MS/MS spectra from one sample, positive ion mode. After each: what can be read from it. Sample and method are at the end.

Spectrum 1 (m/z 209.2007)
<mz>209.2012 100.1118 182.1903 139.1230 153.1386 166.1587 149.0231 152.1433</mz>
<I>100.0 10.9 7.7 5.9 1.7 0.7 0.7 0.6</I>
<assignment>"precursor" "C6H14N+" "C12H24N+" "C8H15N2+" "C9H17N2+" "C11H20N+" "" "C10H18N+"</assignment>
Annotation: Likely formula C13H24N2 ([M+H]+, ion C13H25N2+). Estimated probability 0.82. Elutes at 29.9 min.

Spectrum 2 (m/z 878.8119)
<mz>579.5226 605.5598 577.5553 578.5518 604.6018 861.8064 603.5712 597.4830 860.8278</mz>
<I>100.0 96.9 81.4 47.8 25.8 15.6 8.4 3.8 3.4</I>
<assignment>"" "" "C38H73O3+" "C37H72NO3+" "C40H78NO2+" "" "C40H75O3+" "" ""</assignment>
Annotation: The ion is C55H108NO6+. Estimated probability 1.00. Elutes at 28.9 min.

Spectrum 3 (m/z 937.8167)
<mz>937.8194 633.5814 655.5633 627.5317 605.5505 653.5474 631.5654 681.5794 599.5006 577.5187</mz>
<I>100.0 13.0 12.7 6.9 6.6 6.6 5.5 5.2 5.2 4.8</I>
<assignment>"precursor" "C41H77O4+" "" "" "C39H73O4+" "C41H74NaO4+" "" "C43H78NaO4+" "" "C37H69O4+"</assignment>
Annotation: Likely formula C59H110O6 ([M+Na]+, ion C59H110NaO6+). Estimated probability 0.92. Elutes at 29.1 min.

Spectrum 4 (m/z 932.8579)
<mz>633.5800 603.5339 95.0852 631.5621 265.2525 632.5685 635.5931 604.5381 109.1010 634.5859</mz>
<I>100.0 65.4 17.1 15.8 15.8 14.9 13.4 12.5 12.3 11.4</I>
<assignment>"C41H77O4+" "C39H71O4+" "C7H11+" "" "C18H33O+" "" "" "" "C8H13+" ""</assignment>
Annotation: Lipid: TG 56:2 (C59H110O6, [M+NH4]+). Sum composition; the individual chains are not resolved. Elutes at 28.6 min.

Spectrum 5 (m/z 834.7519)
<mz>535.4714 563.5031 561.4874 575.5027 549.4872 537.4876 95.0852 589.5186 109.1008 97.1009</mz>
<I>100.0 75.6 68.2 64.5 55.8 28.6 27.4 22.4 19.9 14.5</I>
<assignment>"C34H63O4+" "C36H67O4+" "C36H65O4+" "C37H67O4+" "C35H65O4+" "C34H65O4+" "C7H11+" "C38H69O4+" "C8H13+" "C7H13+"</assignment>
Annotation: Lipid: TG 49:2 (C52H96O6, [M+NH4]+). Elutes at 27.2 min.

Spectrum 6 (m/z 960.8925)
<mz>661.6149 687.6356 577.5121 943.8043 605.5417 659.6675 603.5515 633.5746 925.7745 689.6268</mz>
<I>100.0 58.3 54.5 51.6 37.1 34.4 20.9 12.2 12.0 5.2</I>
<assignment>"C43H81O4+" "" "" "" "" "C45H87O2+" "" "" "" ""</assignment>
Annotation: The ion is C61H118NO6+. Estimated probability 0.98. Elutes at 29.9 min.

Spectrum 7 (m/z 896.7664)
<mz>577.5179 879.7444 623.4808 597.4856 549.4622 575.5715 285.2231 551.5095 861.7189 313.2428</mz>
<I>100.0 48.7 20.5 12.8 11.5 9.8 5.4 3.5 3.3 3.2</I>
<assignment>"C37H69O4+" "C57H99O6+" "" "C39H65O4+" "" "" "" "" "" ""</assignment>
Annotation: Likely formula C57H98O6 ([M+NH4]+, ion C57H102NO6+). Estimated probability 1.00. Elutes at 27.1 min.

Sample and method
Organism or sample type: Homo sapiens
Sample metadata: method: LC-MS positive mode, Orbitrap Velos, CSH column; extract: modified Folch chloroform/methanol; material: plasma
Title: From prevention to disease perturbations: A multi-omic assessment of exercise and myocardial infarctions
